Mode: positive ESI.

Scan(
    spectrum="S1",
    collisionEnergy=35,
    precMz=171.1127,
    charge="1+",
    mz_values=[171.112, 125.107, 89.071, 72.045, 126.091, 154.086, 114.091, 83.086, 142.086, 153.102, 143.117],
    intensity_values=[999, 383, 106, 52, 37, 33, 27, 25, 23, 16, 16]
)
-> The ion is C8H15N2O2+. Estimated probability 0.99. Retention 17.2 min.

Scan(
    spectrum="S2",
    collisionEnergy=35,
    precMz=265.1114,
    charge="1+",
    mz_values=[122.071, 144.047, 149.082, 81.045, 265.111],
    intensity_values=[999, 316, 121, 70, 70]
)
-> The ion is C12H17N4OS+. Class: Diazines. Estimated probability 1.00. Retention 17.2 min.

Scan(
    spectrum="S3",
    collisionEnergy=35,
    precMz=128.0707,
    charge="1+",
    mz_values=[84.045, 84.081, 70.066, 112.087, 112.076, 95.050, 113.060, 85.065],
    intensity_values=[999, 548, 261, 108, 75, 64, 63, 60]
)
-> The ion is C6H10NO2+. Estimated probability 0.99. Retention 17.4 min.

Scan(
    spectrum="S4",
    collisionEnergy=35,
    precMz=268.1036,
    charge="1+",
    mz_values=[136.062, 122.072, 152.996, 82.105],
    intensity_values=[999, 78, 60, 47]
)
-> The ion is C10H14N5O4+. Estimated probability 0.99. Retention 17.4 min.
Candidates for C10H13N5O4 [M+H]+, with the chance of each: Adenosine, Nc1ncnc2c1ncn2C1OC(CO)C(O)C1O: 27%; 2-(hydroxymethyl)-5-(2-imino-1H-purin-9-yl)oxolane-3,4-diol, N=c1nc2c(c[nH]1)ncn2C1OC(CO)C(O)C1O: 4%; something else: 69%

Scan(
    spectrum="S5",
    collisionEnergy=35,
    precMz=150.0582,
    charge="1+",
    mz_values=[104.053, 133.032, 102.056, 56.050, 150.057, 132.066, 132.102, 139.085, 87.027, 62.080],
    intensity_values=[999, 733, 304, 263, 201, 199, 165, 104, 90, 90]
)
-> Neutral formula C5H11NO2S ([M+H]+); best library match Methionine, SMILES CSCCC(N)C(=O)O. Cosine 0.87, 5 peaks. Retention 17.4 min.

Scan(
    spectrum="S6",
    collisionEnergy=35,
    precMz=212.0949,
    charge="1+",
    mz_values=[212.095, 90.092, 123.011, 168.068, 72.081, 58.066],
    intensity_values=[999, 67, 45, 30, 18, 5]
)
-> The ion is C7H18NO4S+. Estimated probability 1.00. Retention 17.6 min.

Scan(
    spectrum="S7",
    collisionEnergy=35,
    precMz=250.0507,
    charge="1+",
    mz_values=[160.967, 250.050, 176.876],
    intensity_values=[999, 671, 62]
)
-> The ion is C7H17KNO4S+. Another ion of the same compound would help confirm this. Estimated probability 0.98. Retention 17.6 min.

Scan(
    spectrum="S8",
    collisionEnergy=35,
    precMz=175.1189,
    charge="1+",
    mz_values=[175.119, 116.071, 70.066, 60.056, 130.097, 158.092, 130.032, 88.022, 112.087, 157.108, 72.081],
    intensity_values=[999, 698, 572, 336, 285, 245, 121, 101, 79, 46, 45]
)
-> Putatively Arginine (C6H14N4O2, [M+H]+): N=C(N)NCCCC(N)C(=O)O. Belongs to Organic acids and derivatives > Carboxylic acids and derivatives. Retention 17.6 min.

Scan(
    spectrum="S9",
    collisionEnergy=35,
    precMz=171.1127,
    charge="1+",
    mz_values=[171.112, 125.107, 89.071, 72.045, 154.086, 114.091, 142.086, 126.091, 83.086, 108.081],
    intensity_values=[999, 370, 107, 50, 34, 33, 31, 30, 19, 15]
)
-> The ion is C8H15N2O2+. Estimated probability 0.99. Retention 17.6 min.

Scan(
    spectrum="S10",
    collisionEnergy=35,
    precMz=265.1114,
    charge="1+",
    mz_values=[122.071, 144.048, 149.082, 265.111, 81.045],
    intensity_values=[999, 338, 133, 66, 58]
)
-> The ion is C12H17N4OS+. Estimated probability 1.00. Retention 17.6 min.

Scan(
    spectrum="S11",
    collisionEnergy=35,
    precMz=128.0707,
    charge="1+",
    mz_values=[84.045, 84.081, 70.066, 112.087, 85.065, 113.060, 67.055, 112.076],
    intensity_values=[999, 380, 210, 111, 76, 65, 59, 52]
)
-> The ion is C6H10NO2+. Estimated probability 0.99. Retention 17.8 min.

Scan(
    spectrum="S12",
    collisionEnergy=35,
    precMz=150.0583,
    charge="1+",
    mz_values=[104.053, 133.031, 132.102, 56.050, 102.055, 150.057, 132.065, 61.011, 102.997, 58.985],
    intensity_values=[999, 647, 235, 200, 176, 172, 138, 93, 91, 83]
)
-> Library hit: Methionine; C5H11NO2S; [M+H]+; CSCCC(N)C(=O)O. Class: Carboxylic acids and derivatives. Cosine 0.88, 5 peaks. Retention 17.8 min.

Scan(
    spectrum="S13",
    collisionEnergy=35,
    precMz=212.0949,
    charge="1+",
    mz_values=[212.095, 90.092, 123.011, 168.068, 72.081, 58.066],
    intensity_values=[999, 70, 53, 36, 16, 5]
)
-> The ion is C7H18NO4S+. Class: Organic sulfonic acids and derivatives. Estimated probability 1.00. Retention 18.0 min.

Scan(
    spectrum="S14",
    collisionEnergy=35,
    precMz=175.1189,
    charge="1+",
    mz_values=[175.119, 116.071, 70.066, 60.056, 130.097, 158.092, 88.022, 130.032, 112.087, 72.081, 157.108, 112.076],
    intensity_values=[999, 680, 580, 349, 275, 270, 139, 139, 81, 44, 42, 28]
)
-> [M+H]+ of Arginine (C6H14N4O2); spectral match. N=C(N)NCCCC(N)C(=O)O. (Organic acids and derivatives / Carboxylic acids and derivatives). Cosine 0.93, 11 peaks. Retention 18.0 min.

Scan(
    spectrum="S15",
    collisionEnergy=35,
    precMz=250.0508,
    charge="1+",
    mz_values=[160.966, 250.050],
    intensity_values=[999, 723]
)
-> The ion is C7H17KNO4S+. Another ion of the same compound would help confirm this. Estimated probability 0.97. Retention 18.0 min.

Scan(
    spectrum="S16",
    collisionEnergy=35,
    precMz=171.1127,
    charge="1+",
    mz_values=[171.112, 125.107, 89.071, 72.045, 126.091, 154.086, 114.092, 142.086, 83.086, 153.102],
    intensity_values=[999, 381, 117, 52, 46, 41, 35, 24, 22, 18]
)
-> The ion is C8H15N2O2+. Estimated probability 0.99. Retention 18.0 min.

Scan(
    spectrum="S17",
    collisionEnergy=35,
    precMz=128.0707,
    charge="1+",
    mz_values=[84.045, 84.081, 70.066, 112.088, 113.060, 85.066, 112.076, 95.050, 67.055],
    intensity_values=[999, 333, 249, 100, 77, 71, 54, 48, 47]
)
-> The ion is C6H10NO2+. Estimated probability 0.99. Retention 18.2 min.

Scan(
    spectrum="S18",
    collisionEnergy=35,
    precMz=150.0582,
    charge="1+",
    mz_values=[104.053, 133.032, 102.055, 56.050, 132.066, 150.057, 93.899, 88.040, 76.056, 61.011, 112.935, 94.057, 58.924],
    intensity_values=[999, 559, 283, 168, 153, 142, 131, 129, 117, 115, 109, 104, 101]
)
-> Formula C5H11NO2S, ion [M+H]+. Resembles Methionine (CSCCC(N)C(=O)O) but not peak for peak; possibly an isomer. Compound class: Organic acids and derivatives > Carboxylic acids and derivatives. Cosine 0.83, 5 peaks. Retention 18.2 min.

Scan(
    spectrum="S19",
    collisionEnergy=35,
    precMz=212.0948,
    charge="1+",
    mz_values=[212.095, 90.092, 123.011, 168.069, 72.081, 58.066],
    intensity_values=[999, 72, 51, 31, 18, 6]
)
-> The ion is C7H18NO4S+. Class: Organic sulfonic acids and derivatives. Estimated probability 1.00. Retention 18.4 min.

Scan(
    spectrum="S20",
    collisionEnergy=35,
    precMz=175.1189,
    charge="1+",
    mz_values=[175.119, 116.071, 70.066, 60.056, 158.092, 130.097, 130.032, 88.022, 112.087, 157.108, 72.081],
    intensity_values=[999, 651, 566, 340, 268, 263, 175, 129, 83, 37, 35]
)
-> Arginine, C6H14N4O2, [M+H]+, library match (level 2). SMILES N=C(N)NCCCC(N)C(=O)O. Class: Organic acids and derivatives / Carboxylic acids and derivatives. Retention 18.4 min.

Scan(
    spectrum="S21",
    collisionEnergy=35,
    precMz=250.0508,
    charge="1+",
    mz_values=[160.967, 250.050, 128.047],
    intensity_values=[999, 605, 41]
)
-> The ion is C7H17KNO4S+. Another ion of the same compound would help confirm this. Estimated probability 0.96. Retention 18.4 min.

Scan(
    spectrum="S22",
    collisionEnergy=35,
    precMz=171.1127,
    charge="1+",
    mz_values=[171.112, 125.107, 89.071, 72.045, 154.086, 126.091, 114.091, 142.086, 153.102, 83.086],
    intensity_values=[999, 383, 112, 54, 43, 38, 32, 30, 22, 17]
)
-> The ion is C8H15N2O2+. Estimated probability 0.99. Retention 18.4 min.

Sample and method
Organism or sample type: Saccharomyces cerevisiae
Instrument: Thermo Q Exactive Orbitrap
Extract: 80% methanol
Material: yeast cells
Medium: yeast Synthetic Complete Medium
Genotype: wild type
Dataset: A pathogenic role for histone H3 copper reductase activity in a yeast model of Friedreich’s Ataxia
